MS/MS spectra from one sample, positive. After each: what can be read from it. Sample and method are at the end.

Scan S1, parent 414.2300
strong (>30%): 119.0855 [C9H11+]
medium (5-30%): 120.0888 135.0804 [C9H11O+] 296.2941
weak (<5%): 107.0855 [C8H11+] 129.0546 133.0647
Best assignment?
Ion C24H32NO5+, likely [M+NH4]+ of C24H28O5; structure open. RT = 372 s

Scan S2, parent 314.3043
strong (>30%): 296.2941 [C19H38NO+]
medium (5-30%): 81.0700 [C6H9+] 83.0856 [C6H11+] 91.0542 [C7H7+] 95.0855 [C7H11+] 97.1012 [C7H13+] 109.1012 [C8H13+] 121.1011 266.2839 [C18H36N+] 278.2836 [C19H36N+] 297.2974 298.3093
weak (<5%): 79.0544 92.0575 93.0700 [C7H9+] 107.0855 123.1168 135.1168 149.0234 149.1325 267.2873 279.2321 314.3042 [precursor]
What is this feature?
Best ion formula, uncertain: C19H40NO2+. RT = 375 s

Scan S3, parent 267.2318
strong (>30%): 81.0701 [C6H9+] 83.0857 [C6H11+] 93.0699 [C7H9+] 95.0856 [C7H11+] 97.1012 [C7H13+] 107.0855 [C8H11+] 109.1012 [C8H13+] 111.1168 [C8H15+] 121.1012 123.1168 135.1168 149.1326 [C11H17+] 267.2317 [precursor]
medium (5-30%): 79.0544 [C6H7+] 85.0649 [C5H9O+] 85.1013 [C6H13+] 97.0649 [C6H9O+] 99.0804 111.0806 [C7H11O+] 119.0855 [C9H11+] 125.0962 [C8H13O+] 133.1012 [C10H13+] 137.1324 [C10H17+] 139.1117 [C9H15O+] 147.1169 153.1273 [C10H17O+] 161.1326 163.1481 [C12H19+] 165.1273 [C11H17O+] 175.1484 177.1640 [C13H21+] 191.1795 [C14H23+] 231.2109 [C17H27+] 233.2263 249.2215 [C17H29O+] 251.2368
Which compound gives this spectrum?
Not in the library, but it fragments like Lactobacillic acid (CCCCCCC1CC1CCCCCCCCCC(=O)O) offset by -30.0470 = -C2H6. Ion C17H31O2+, neutral C17H30O2. The link is tentative. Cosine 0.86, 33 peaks. RT = 377 s

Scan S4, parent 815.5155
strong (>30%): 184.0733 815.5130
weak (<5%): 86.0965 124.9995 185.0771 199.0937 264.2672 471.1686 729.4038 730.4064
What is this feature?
Not annotated. RT = 377 s

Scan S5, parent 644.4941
strong (>30%): 89.0598 [C4H9O2+] 133.0859 [C6H13O3+]
medium (5-30%): 87.0441 [C4H7O2+] 177.1122 [C8H17O4+] 459.2803 [C20H43O11+]
weak (<5%): 90.0630 134.0893 221.1384 460.2838
What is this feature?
Ion C32H70NO11+, likely [M+NH4]+ of C32H66O11; structure open. Class: Organooxygen compounds. RT = 385 s.
Chance of each structure for C32H66O11 [M+NH4]+: CCCCCCCCCCCCOCCOCCOCCOCCOCCOCCOCCOCCOCCOCCO: 37%; CC(C)CC(C)CC(CC(C)C)OCCOCCOCCOCCOCCOCCOCCOCCOCCOCCO: 6%; CCCCCCCCCCC(C)OCCOCCOCCOCCOCCOCCOCCOCCOCCOCCO (in silico): 4%; none of these: 53%

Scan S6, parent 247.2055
strong (>30%): 95.0856 [C7H11+] 124.0870 229.1953 [C17H25+] 247.2057 [precursor]
medium (5-30%): 79.0545 [C6H7+] 81.0701 [C6H9+] 83.0857 [C6H11+] 91.0543 [C7H7+] 93.0700 [C7H9+] 99.0805 [C6H11O+] 105.0699 [C8H9+] 107.0856 [C8H11+] 109.1012 [C8H13+] 111.0804 [C7H11O+] 119.0856 [C9H11+] 121.1012 123.1168 131.0856 [C10H11+] 133.0648 [C9H9O+] 133.1012 [C10H13+] 135.1169 137.1324 [C10H17+] 143.0857 145.1012 [C11H13+] 147.1168 [C11H15+] 149.1327 [C11H17+] 159.1169 [C12H15+] 161.1325 [C12H17+] 163.1481 [C12H19+] 173.1325 [C13H17+] 175.1482 [C13H19+] 187.1481 [C14H19+] 189.1637 [C14H21+] 191.1430 [C13H19O+] 203.1795 [C15H23+] 230.1986
Which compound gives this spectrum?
The ion is C17H27O+. May be an in-source fragment. RT = 385 s

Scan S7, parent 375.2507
strong (>30%): 253.2161 [C16H29O2+] 375.2508 [precursor]
medium (5-30%): 89.0598 95.0856 [C7H11+] 109.1012 [C8H13+] 121.1012 133.0860 191.1795 [C14H23+] 254.2195
weak (<5%): 81.0700 99.0440 135.1169
What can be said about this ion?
The ion is C21H36NaO4+. Another ion of the same compound would help confirm this. RT = 393 s

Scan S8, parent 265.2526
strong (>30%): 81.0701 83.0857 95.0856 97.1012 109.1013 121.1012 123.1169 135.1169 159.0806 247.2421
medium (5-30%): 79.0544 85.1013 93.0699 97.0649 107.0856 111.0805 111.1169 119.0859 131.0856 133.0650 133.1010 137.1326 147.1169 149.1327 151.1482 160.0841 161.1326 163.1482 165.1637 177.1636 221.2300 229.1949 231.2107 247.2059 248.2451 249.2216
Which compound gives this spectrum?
No annotation. RT = 395 s

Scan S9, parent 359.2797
strong (>30%): 253.2162 [C16H29O2+]
medium (5-30%): 81.0701 [C6H9+] 89.0598 95.0856 [C7H11+] 99.0441 [C5H7O2+] 107.0856 [C8H11+] 109.1012 [C8H13+] 121.1012 133.0860 135.1169 191.1794 [C14H23+] 254.2195 319.2243
weak (<5%): 79.0545 83.0857 [C6H11+] 93.0700 [C7H9+] 97.0649 [C6H9O+] 97.1012 111.0805 [C7H11O+] 123.1168 151.0967 209.1898
What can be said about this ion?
Ion C20H39O5+, likely [M+H]+ of C20H38O5; structure open. Class: Fatty Acyls. RT = 396 s.
Chance of each structure for C20H38O5 [M+H]+: CCCCC=CCCCCCCCC(=O)OCCOCCOCCO (in silico): 14%; none of these: 86%

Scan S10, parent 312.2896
strong (>30%): 81.0701 [C6H9+] 83.0857 [C6H11+] 95.0856 [C7H11+] 97.1012 [C7H13+] 121.1012 295.2617 [C19H35O2+] 312.2917 [precursor]
medium (5-30%): 79.0544 [C6H7+] 85.1013 [C6H13+] 93.0699 [C7H9+] 96.0890 97.0649 [C6H9O+] 107.0856 [C8H11+] 109.1012 [C8H13+] 111.0806 [C7H11O+] 111.1169 [C8H15+] 119.0858 [C9H11+] 122.1048 123.1168 132.9872 135.1168 137.1325 [C10H17+] 147.1168 [C11H15+] 149.1326 [C11H17+] 163.1479 [C12H19+] 233.2259 [C17H29+] 268.2634 [C17H34NO+] 277.2189 279.2318 293.2470 294.2812 296.2665 296.2968
weak (<5%): 91.0545 [C7H7+] 99.0804 [C6H11O+] 294.2494
Annotation?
The ion is C19H38NO2+. RT = 398 s

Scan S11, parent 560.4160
strong (>30%): 89.0598 121.0648 [C8H9O+] 133.0859
medium (5-30%): 85.1013 [C6H13+] 87.0442 [C4H7O2+] 147.0803 [C10H11O+] 165.0911 [C10H13O2+] 177.1123 209.1173 [C12H17O3+] 261.2212 [C18H29O+] 305.2471 [C20H33O2+] 306.2500 329.2087 343.2247 349.2737 403.2332 [C20H35O8+] 404.2367 447.3461 [C28H47O4+] 543.3891 [C30H55O8+] 544.3928
weak (<5%): 83.0857 90.0630 93.0700 [C7H9+] 122.0677 123.0416 134.0894 135.0803 149.0966 163.1117 [C11H15O+] 166.0943 221.1378 262.2241 315.1814 359.2079 560.4086
What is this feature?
Ion C30H58NO8+, likely [M+NH4]+ of C30H54O8; structure open. RT = 399 s

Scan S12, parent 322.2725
strong (>30%): 322.2721 [precursor]
weak (<5%): 79.0544 [C6H7+] 81.0701 [C6H9+] 83.0857 [C6H11+] 85.1012 [C6H13+] 91.0542 [C7H7+] 93.0700 [C7H9+] 95.0855 [C7H11+] 97.0658 97.1012 [C7H13+] 105.0699 [C8H9+] 107.0856 [C8H11+] 109.1013 [C8H13+] 113.0960 [C7H13O+] 119.0856 [C9H11+] 121.1012 123.1168 133.1028 135.1169 137.1322 [C10H17+] 141.1291 147.1172 [C11H15+] 149.0961 [C10H13O+] 149.1325 [C11H17+] 161.1325 [C12H17+] 163.1479 [C12H19+] 165.1296 167.1454 175.1503 193.1587 [C13H21O+] 263.2364 [C18H31O+] 280.1197 287.2374 [C20H31O+] 305.2469 [C20H33O2+]
What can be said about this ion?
The ion is C20H36NO2+. RT = 406 s

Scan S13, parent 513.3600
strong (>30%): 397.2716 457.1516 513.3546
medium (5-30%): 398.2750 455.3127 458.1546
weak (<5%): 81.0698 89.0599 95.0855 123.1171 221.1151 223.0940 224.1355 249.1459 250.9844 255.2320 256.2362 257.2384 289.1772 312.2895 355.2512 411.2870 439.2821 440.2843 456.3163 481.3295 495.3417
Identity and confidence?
Unassigned. RT = 413 s

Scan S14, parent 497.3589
strong (>30%): 497.3595 [precursor]
weak (<5%): 81.0702 [C6H9+] 85.0294 [C4H5O2+] 89.0598 95.0855 [C7H11+] 107.0866 109.1026 119.0858 [C9H11+] 121.1026 133.0862 135.1170 142.9384 203.1826 207.0993 [C10H16NaO3+] 208.1058 239.1313 275.1614 [C15H24NaO3+] 276.1695 281.2467 343.2242 [C20H32NaO3+] 344.2348 [C22H32O3+•] 383.3308 384.3413 441.2165 442.2281 457.1607 479.3500 [C30H48NaO3+]
Identity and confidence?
Ion C30H50NaO4+, likely [M+Na]+ of C30H50O4; structure open. Class: Prenol lipids. RT = 414 s

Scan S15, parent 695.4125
strong (>30%): 695.4133 [precursor]
medium (5-30%): 417.2248 443.2405
weak (<5%): 89.0597 109.0259 [C4H6NaO2+] 133.0860 167.0680 [C7H12NaO3+] 177.1147 181.0261 [C10H6NaO2+] 183.0627 [C7H12NaO4+] 213.0763 [C10H13O5+] 219.1744 [C15H23O+] 301.1768 [C17H26NaO3+] 302.1797 309.2776 343.2224 357.2030 [C20H30NaO4+] 369.2052 371.2177 [C21H32NaO4+] 418.2291 444.2439 473.2517 474.2651 638.3477 639.3489 [C35H52NaO9+] 640.3611
What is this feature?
Ion C39H60NaO9+, likely [M+Na]+ of C39H60O9; structure open. RT = 415 s

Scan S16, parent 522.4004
strong (>30%): 267.2318 [C17H31O2+]
medium (5-30%): 81.0701 [C6H9+] 89.0598 95.0856 [C7H11+] 99.0441 [C5H7O2+] 109.1013 [C8H13+] 121.1012 133.0860 135.1168 205.1952 [C15H25+] 268.2351
weak (<5%): 83.0857 93.0699 107.0856 [C8H11+] 111.0806 123.1168
What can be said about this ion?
Ion C27H56NO8+, likely [M+NH4]+ of C27H52O8; structure open. Class: Fatty Acyls. RT = 415 s

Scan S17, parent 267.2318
strong (>30%): 81.0701 [C6H9+] 83.0857 [C6H11+] 95.0856 [C7H11+] 97.1012 [C7H13+] 99.0441 [C5H7O2+] 109.1012 [C8H13+] 121.1012 135.1168 267.2317 [precursor]
medium (5-30%): 79.0545 [C6H7+] 85.1013 [C6H13+] 93.0700 [C7H9+] 97.0648 [C6H9O+] 107.0855 [C8H11+] 111.0805 [C7H11O+] 111.1169 [C8H15+] 123.1168 125.0961 [C8H13O+] 137.1324 [C10H17+] 139.1117 [C9H15O+] 149.1326 [C11H17+] 163.1482 [C12H19+] 191.1793 [C14H23+] 199.1722 205.1951 [C15H25+] 219.2109 [C16H27+] 237.2213 [C16H29O+]
weak (<5%): 99.0807 [C6H11O+] 125.1324 [C9H17+] 133.1012 [C10H13+] 153.1274 [C10H17O+] 171.1403 173.1329 185.1564 209.1899 [C14H25O+] 223.2057 [C15H27O+]
What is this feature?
The ion is C17H31O2+. Possibly an in-source product of S16. RT = 415 s

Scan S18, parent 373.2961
strong (>30%): 267.2316 [C17H31O2+]
medium (5-30%): 81.0700 [C6H9+] 83.0857 [C6H11+] 89.0598 95.0855 [C7H11+] 99.0441 [C5H7O2+] 107.0855 [C8H11+] 109.1012 [C8H13+] 121.1012 123.1168 133.0859 135.1168 205.1951 [C15H25+] 268.2349
weak (<5%): 79.0544 93.0699 [C7H9+] 97.0648 97.1012 [C7H13+] 111.0804 [C7H11O+] 149.1327 151.0965
Identity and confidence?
Ion C21H41O5+, likely [M+H]+ of C21H40O5; structure open. RT = 416 s.
Chance of each structure for C21H40O5 [M+H]+: CCCCCC=CCCCCCCCC(=O)OCCOCCOCCO (in silico): 18%; none of these: 82%

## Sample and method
The study covers: Homo sapiens, Propionibacterium acnes
Mass spectrometer: Q Exactive
Study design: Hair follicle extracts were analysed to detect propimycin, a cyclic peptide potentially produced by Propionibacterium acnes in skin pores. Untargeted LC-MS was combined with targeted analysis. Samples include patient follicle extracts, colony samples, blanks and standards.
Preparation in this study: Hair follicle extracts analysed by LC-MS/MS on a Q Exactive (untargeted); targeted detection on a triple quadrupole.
Dataset: hair follicles propimycin detection
